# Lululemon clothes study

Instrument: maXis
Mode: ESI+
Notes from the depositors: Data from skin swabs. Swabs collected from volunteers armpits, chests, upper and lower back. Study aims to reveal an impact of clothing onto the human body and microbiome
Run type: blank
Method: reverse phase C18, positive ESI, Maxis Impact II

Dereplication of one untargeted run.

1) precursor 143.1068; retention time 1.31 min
143.1058 / 100 (precursor);
125.0948 / 69 (C8H13O+ loss of H2O);
97.1007 / 23 (C7H13+ loss of CH2O2);
107.0870 / 23 (C8H11+ loss of 2 H2O);
85.0642 / 9 (C5H9O+ loss of C3H6O);
97.0322 / 8;
126.1012 / 7;
107.0473 / 7;
98.0885 / 6;
79.0554 / 4 (C6H7+ loss of C2H8O2)
Annotation: Ion C8H15O2+, likely [M+H]+ of C8H14O2; structure open. Class: Lactones.
Ranked candidates for C8H14O2 [M+H]+: CCCC1CCCC(=O)O1, p=0.24; gamma-Octanolactone, CCCCC1CCC(=O)O1, p=0.12; not listed, p=0.64

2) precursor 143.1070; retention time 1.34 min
143.1071 / 100 (precursor);
125.0960 / 40 (C8H13O+ loss of H2O);
107.0860 / 30 (C8H11+ loss of 2 H2O);
97.0971 / 16;
120.0437 / 8;
83.0859 / 8 (C6H11+ loss of C2H4O2);
125.0656 / 8;
113.0381 / 7;
83.0460 / 7;
126.1035 / 7;
85.0643 / 6 (C5H9O+ loss of C3H6O);
91.0538 / 6 (C7H7+ loss of CH8O2);
84.9514 / 4;
126.9994 / 4;
124.8341 / 3
Annotation: Ion C8H15O2+, likely [M+H]+ of C8H14O2; structure open.
Ranked candidates for C8H14O2 [M+H]+: gamma-Octanolactone, CCCCC1CCC(=O)O1, p=0.19; CCCC1CCCC(=O)O1, p=0.08; not listed, p=0.73

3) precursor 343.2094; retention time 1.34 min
183.0990 / 100 (C8H16NaO3+ loss of C8H16O3);
114.0907 / 12;
184.1063 / 10;
163.0731 / 9;
169.0306 / 7;
295.0489 / 6;
184.1460 / 6;
224.1260 / 6;
143.1069 / 5 (C8H15O2+);
182.0898 / 5;
193.1000 / 5;
219.0008 / 5;
341.2567 / 5;
184.0703 / 5;
157.0832 / 4 (C6H14NaO3+ loss of C10H18O3);
200.0691 / 4;
230.1738 / 4;
238.0318 / 4
Annotation: Ion formula C16H32NaO6+; adduct and structure open.

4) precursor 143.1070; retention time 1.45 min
143.1066 / 100 (precursor);
125.0964 / 59 (C8H13O+ loss of H2O);
97.1012 / 20 (C7H13+ loss of CH2O2);
126.0968 / 10;
107.0848 / 10 (C8H11+ loss of 2 H2O);
84.0946 / 3;
98.1042 / 3;
83.0859 / 3 (C6H11+ loss of C2H4O2);
127.0388 / 3;
115.1140 / 3;
97.0655 / 2 (C6H9O+ loss of C2H6O);
108.0927 / 2;
125.1263 / 2;
85.0575 / 2;
109.8781 / 2;
96.0518 / 2;
125.0611 / 2;
126.1637 / 2
Annotation: Ion C8H15O2+, likely [M+H]+ of C8H14O2; structure open.
Ranked candidates for C8H14O2 [M+H]+: gamma-Octanolactone, CCCCC1CCC(=O)O1, p=0.10; 3,6-Octanedione, CCC(=O)CCC(=O)CC, p=0.04; 6-methylheptane-2,5-dione, CC(=O)CCC(=O)C(C)C, p=0.04; 3-methylheptane-2,6-dione, CC(=O)CCC(C)C(C)=O, p=0.03; 2,5-Octanedione, CCCC(=O)CCC(C)=O, p=0.03; not listed, p=0.76

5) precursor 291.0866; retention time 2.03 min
139.0396 / 100 (C7H7O3+ loss of C8H8O3);
291.0879 / 75 (precursor);
123.0448 / 52 (C7H7O2+ loss of C8H8O4);
165.0552 / 39 (C9H9O3+ loss of C6H6O3);
207.0645 / 20 (C11H11O4+ loss of C4H4O2);
169.0488 / 18 (C8H9O4+ loss of C7H6O2);
147.0442 / 16 (C9H7O2+ loss of C6H8O4);
140.0397 / 12;
151.0409 / 11 (C8H7O3+ loss of C7H8O3);
273.0733 / 11 (C15H13O5+ loss of H2O);
161.0603 / 10 (C10H9O2+ loss of C5H6O4);
181.0511 / 10 (C9H9O4+ loss of C6H6O2);
124.0497 / 10;
240.0452 / 7;
243.1530 / 6;
160.0497 / 6;
162.0645 / 6;
125.0343 / 5
Annotation: C15H14O6, [M+H]+: epicatechin or an isomer (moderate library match). Oc1cc(O)c2c(c1)OC(c1ccc(O)c(O)c1)C(O)C2 The isomer 3`,4,4`,5,7-Pentahydroxyflavan (Oc1cc(O)c2c(c1)OC(c1ccc(O)c(O)c1)CC2O) fits about as well. Class: Phenylpropanoids and polyketides > Flavonoids.

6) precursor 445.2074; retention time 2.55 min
265.1437 / 100 (C15H21O4+ loss of C6H12O6);
247.1330 / 27 (C15H19O3+ loss of C6H14O7);
266.1446 / 19;
193.0854 / 7 (C11H13O3+);
248.1364 / 6;
199.1116 / 6 (C14H15O+);
187.1112 / 6 (C13H15O+);
111.0456 / 5 (C6H7O2+);
235.1309 / 5 (C14H19O3+);
175.0779 / 4;
219.1446 / 4;
283.1545 / 4;
267.1458 / 3;
229.1245 / 3 (C15H17O2+);
217.1230 / 3 (C14H17O2+);
159.1146 / 3;
159.0759 / 3;
194.0891 / 3
Annotation: C21H32O10, [M+H]+: CC(C=CC1(O)C2(C)COC1(C)CC(OC1OC(CO)C(O)C(O)C1O)C2)=CC(=O)O or an isomer (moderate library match). Belongs to Prenol lipids.

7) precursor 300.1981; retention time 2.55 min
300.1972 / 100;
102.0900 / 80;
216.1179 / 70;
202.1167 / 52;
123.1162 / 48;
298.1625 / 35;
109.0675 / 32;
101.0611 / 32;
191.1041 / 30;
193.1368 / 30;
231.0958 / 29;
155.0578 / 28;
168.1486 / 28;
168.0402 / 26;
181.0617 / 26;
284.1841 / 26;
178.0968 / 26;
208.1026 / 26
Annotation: Unknown.

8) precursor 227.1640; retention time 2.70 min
209.1544 / 100 (C13H21O2+ loss of H2O);
227.1637 / 40 (precursor);
210.1562 / 28;
191.1425 / 22 (C13H19O+ loss of 2 H2O);
133.0998 / 20 (C10H13+ loss of C3H10O3);
127.0748 / 16 (C7H11O2+ loss of C6H12O);
173.1323 / 14 (C13H17+ loss of 3 H2O);
123.0783 / 13;
127.1119 / 13 (C8H15O+ loss of C5H8O2);
182.1143 / 12;
141.0926 / 11 (C8H13O2+ loss of C5H10O);
209.1238 / 10;
151.1081 / 10;
95.1035 / 10;
99.0825 / 9;
136.0745 / 9;
149.0564 / 9;
208.1465 / 9
Annotation: Ion formula C13H23O3+; adduct and structure open.

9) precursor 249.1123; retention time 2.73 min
249.1129 / 100 (precursor);
189.0922 / 10 (C12H13O2+ loss of C2H4O2);
231.0999 / 5 (C14H15O3+ loss of H2O);
187.0740 / 5 (C12H11O2+ loss of C2H6O2);
159.0808 / 5 (C11H11O+ loss of C3H6O3);
170.0716 / 5;
171.0799 / 4 (C12H11O+ loss of C2H6O3);
221.0774 / 4;
204.0792 / 4;
213.1481 / 4;
173.0529 / 3;
207.0723 / 3;
178.0622 / 3;
219.1014 / 3 (C13H15O3+ loss of CH2O);
157.0656 / 3 (C11H9O+ loss of C3H8O3);
188.0844 / 3;
199.0741 / 3 (C13H11O2+ loss of CH6O2);
172.0563 / 2
Annotation: Ion formula C14H17O4+; adduct and structure open.

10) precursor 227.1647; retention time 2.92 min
227.1637 / 100 (precursor);
209.1545 / 80 (C13H21O2+ loss of H2O);
127.1116 / 74 (C8H15O+ loss of C5H8O2);
151.1111 / 51 (C10H15O+ loss of C3H8O2);
109.1020 / 30 (C8H13+ loss of C5H10O3);
191.1452 / 28 (C13H19O+ loss of 2 H2O);
169.1217 / 27 (C10H17O2+ loss of C3H6O);
167.1419 / 18 (C11H19O+ loss of C2H4O2);
128.1154 / 17;
173.1293 / 16;
149.1337 / 15 (C11H17+ loss of C2H6O3);
127.0742 / 15 (C7H11O2+ loss of C6H12O);
210.1555 / 15;
121.1023 / 13 (C9H13+ loss of C4H10O3);
139.1120 / 12 (C9H15O+ loss of C4H8O2);
123.0819 / 12 (C8H11O+ loss of C5H12O2);
107.0860 / 11 (C8H11+ loss of C5H12O3);
119.0864 / 10 (C9H11+ loss of C4H12O3)
Annotation: Ion formula C13H23O3+; adduct and structure open.

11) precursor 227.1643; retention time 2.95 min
209.1521 / 100 (C13H21O2+ loss of H2O);
127.1110 / 88 (C8H15O+ loss of C5H8O2);
109.1003 / 85 (C8H13+ loss of C5H10O3);
227.1627 / 83 (precursor);
149.1343 / 60 (C11H17+ loss of C2H6O3);
191.1392 / 60;
123.0806 / 53 (C8H11O+ loss of C5H12O2);
151.1133 / 44 (C10H15O+ loss of C3H8O2);
152.1162 / 28;
191.1066 / 28;
128.1214 / 25;
167.0630 / 23;
167.1443 / 22 (C11H19O+ loss of C2H4O2);
169.1276 / 22;
127.0876 / 21;
139.1107 / 20 (C9H15O+ loss of C4H8O2);
210.1506 / 19;
107.0841 / 18 (C8H11+ loss of C5H12O3)
Annotation: Ion formula C13H23O3+; adduct and structure open.

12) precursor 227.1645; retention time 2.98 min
227.1644 / 100 (precursor);
209.1544 / 99 (C13H21O2+ loss of H2O);
127.1116 / 70 (C8H15O+ loss of C5H8O2);
109.1017 / 46 (C8H13+ loss of C5H10O3);
151.1125 / 25 (C10H15O+ loss of C3H8O2);
191.1414 / 22 (C13H19O+ loss of 2 H2O);
210.1553 / 18;
169.1218 / 16 (C10H17O2+ loss of C3H6O);
127.0741 / 14 (C7H11O2+ loss of C6H12O);
119.0862 / 13 (C9H11+ loss of C4H12O3);
125.0964 / 13 (C8H13O+ loss of C5H10O2);
99.0449 / 13 (C5H7O2+ loss of C8H16O);
123.0805 / 13 (C8H11O+ loss of C5H12O2);
167.1405 / 10;
173.1339 / 9 (C13H17+ loss of 3 H2O);
152.1115 / 7;
121.1000 / 7 (C9H13+ loss of C4H10O3);
137.0968 / 7 (C9H13O+ loss of C4H10O2)
Annotation: Ion formula C13H23O3+; adduct and structure open.

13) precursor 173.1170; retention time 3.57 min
95.0863 / 100 (C7H11+ loss of C2H6O3);
155.1077 / 95 (C9H15O2+ loss of H2O);
113.0973 / 51 (C7H13O+ loss of C2H4O2);
137.0956 / 45 (C9H13O+ loss of 2 H2O);
173.1172 / 36 (precursor);
85.0286 / 28 (C4H5O2+ loss of C5H12O);
109.1028 / 18 (C8H13+ loss of CH2O2 + H2O);
119.0827 / 17;
156.1134 / 17;
110.1038 / 15;
151.0694 / 15;
93.0720 / 13;
95.0475 / 12 (C6H7O+ loss of C3H10O2);
113.0749 / 12;
156.0888 / 12;
79.0590 / 11;
114.1004 / 11;
131.0713 / 11 (C6H11O3+ loss of C3H6)
Annotation: Ion formula C9H17O3+; adduct and structure open.

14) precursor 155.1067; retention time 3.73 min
155.1063 / 100 (precursor);
95.0866 / 69 (C7H11+ loss of C2H4O2);
137.0952 / 30 (C9H13O+ loss of H2O);
119.0849 / 25 (C9H11+ loss of 2 H2O);
109.1013 / 15 (C8H13+ loss of CH2O2);
99.0802 / 12 (C6H11O+ loss of C3H4O);
110.1062 / 11;
95.0493 / 9 (C6H7O+ loss of C3H8O);
137.0242 / 8;
96.1143 / 8;
99.0434 / 8 (C5H7O2+ loss of C4H8);
109.0630 / 8 (C7H9O+ loss of C2H6O);
93.0831 / 7;
127.1094 / 7;
114.0566 / 7;
96.0850 / 7;
97.1008 / 7 (C7H13+ loss of C2H2O2);
150.9909 / 7
Annotation: Ion C9H15O2+, likely [M+H]+ of C9H14O2; structure open. Class: Lactones.
Ranked candidates for C9H14O2 [M+H]+: Octahydrocoumarin, trans-(-)-, O=C1CCC2CCCCC2O1, p=0.17; 5-pent-1-enyloxolan-2-one, CCCC=CC1CCC(=O)O1, p=0.17; 5-(3-methylbut-1-enyl)oxolan-2-one, CC(C)C=CC1CCC(=O)O1, p=0.05; 5-(2,2-dimethylcyclopropyl)oxolan-2-one, CC1(C)CC1C1CCC(=O)O1, p=0.03; not listed, p=0.58

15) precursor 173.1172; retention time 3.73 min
155.1072 / 100 (C9H15O2+ loss of H2O);
95.0865 / 36 (C7H11+ loss of C2H6O3);
109.0995 / 26 (C8H13+ loss of CH2O2 + H2O);
156.1095 / 24;
137.0965 / 17 (C9H13O+ loss of 2 H2O);
173.1211 / 15;
110.1047 / 12;
127.1134 / 10 (C8H15O+ loss of CH2O2);
93.0704 / 10 (C7H9+ loss of C2H8O3);
99.0453 / 7 (C5H7O2+ loss of C4H10O);
96.0928 / 7;
155.1529 / 7;
99.0800 / 6 (C6H11O+ loss of C3H6O2);
109.8907 / 5;
133.1013 / 5;
113.0596 / 5 (C6H9O2+ loss of C3H8O);
129.0929 / 5 (C7H13O2+ loss of C2H4O);
85.0285 / 5 (C4H5O2+ loss of C5H12O)
Annotation: Ion C9H17O3+, likely [M+H]+ of C9H16O3; structure open.
Ranked candidates for C9H16O3 [M+H]+: 4-oxononanoic acid, CCCCCC(=O)CCC(=O)O, p=0.20; 6-(2-hydroxybutyl)oxan-2-one, CCC(O)CC1CCCC(=O)O1, p=0.06; not listed, p=0.74

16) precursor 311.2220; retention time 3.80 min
211.1695 / 100 (C13H23O2+ loss of C5H8O2);
293.2109 / 69 (C18H29O3+ loss of H2O);
311.2210 / 41 (precursor);
209.1181 / 36 (C12H17O3+ loss of C6H14O);
207.1371 / 35 (C13H19O2+ loss of C5H12O2);
155.1071 / 32 (C9H15O2+ loss of C9H16O2);
212.1733 / 30;
294.2163 / 27;
99.0439 / 25 (C5H7O2+);
193.1572 / 24 (C13H21O+ loss of C5H10O3);
181.1241 / 22 (C11H17O2+ loss of C7H14O2);
194.1603 / 22;
95.0868 / 21 (C7H11+);
309.1324 / 21;
175.1478 / 20 (C13H19+ loss of C5H12O4);
257.1862 / 20;
295.1838 / 19;
123.0825 / 19
Annotation: Best ion formula, uncertain: C18H31O4+.

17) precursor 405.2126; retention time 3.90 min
387.2044 / 100 (C23H26F3N2+ loss of H2O);
199.0981 / 79;
227.1319 / 73;
228.1295 / 62;
385.2231 / 44;
243.1266 / 42 (C15H16FN2+ loss of C8H12F2O);
217.1069 / 39;
231.1201 / 38 (C15H16FO+ loss of C8H12F2N2);
403.2038 / 37;
245.1374 / 36;
125.0669 / 34;
369.1900 / 34;
217.1412 / 33;
125.0952 / 30 (C8H13O+);
149.0716 / 30 (C8H9N2O+);
249.1071 / 30 (C15H15F2O+ loss of C8H13FN2);
193.1586 / 27 (C13H21O+);
255.1374 / 27 (C15H18F3+ loss of C8H10N2O)
Annotation: Formula C23H27F3N2O ([M+H]+), rings plus double bonds: 10. No structure assigned.

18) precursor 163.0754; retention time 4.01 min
163.0755 / 100 (precursor);
105.0331 / 25 (C7H5O+ loss of C3H6O);
131.0485 / 16 (C9H7O+ loss of CH4O);
106.0339 / 9;
121.1044 / 7;
103.0510 / 7
Annotation: Ion C10H11O2+, likely [M+H]+ of C10H10O2; structure open.
Ranked candidates for C10H10O2 [M+H]+: 2-Methoxy-4-allylidene-2,5-cyclohexadiene-1-one, C=CC=C1C=CC(=O)C(OC)=C1, p=0.30; 2-benzylidene-3-methoxyoxirane, COC1OC1=Cc1ccccc1, p=0.05; Benzoylacetone, CC(=O)CC(=O)c1ccccc1, p=0.04; not listed, p=0.61

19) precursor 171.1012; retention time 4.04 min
171.1009 / 100 (precursor);
99.0448 / 30 (C5H7O2+ loss of C4H8O);
101.0237 / 28 (C4H5O3+ loss of C5H10);
107.0859 / 26 (C8H11+ loss of CH2O2 + H2O);
93.0711 / 17 (C7H9+ loss of C2H6O3);
125.0951 / 13 (C8H13O+ loss of CH2O2);
91.0577 / 13;
111.0456 / 13 (C6H7O2+ loss of C3H8O);
153.0913 / 13 (C9H13O2+ loss of H2O);
115.0376 / 12 (C5H7O3+ loss of C4H8);
119.0321 / 10;
102.0266 / 10;
92.0543 / 8;
109.0990 / 7;
135.1264 / 7;
85.0656 / 7 (C5H9O+ loss of C4H6O2);
97.0656 / 7 (C6H9O+ loss of C3H6O2);
81.0713 / 7 (C6H9+ loss of C3H6O3)
Annotation: Ion formula C9H15O3+; adduct and structure open.

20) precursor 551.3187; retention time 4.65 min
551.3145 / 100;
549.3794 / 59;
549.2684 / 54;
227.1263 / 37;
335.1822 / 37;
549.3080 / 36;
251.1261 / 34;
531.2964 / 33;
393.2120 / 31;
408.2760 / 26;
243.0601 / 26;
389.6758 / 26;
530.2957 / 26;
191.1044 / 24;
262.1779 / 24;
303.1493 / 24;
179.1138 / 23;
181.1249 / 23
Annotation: No confident match or formula.
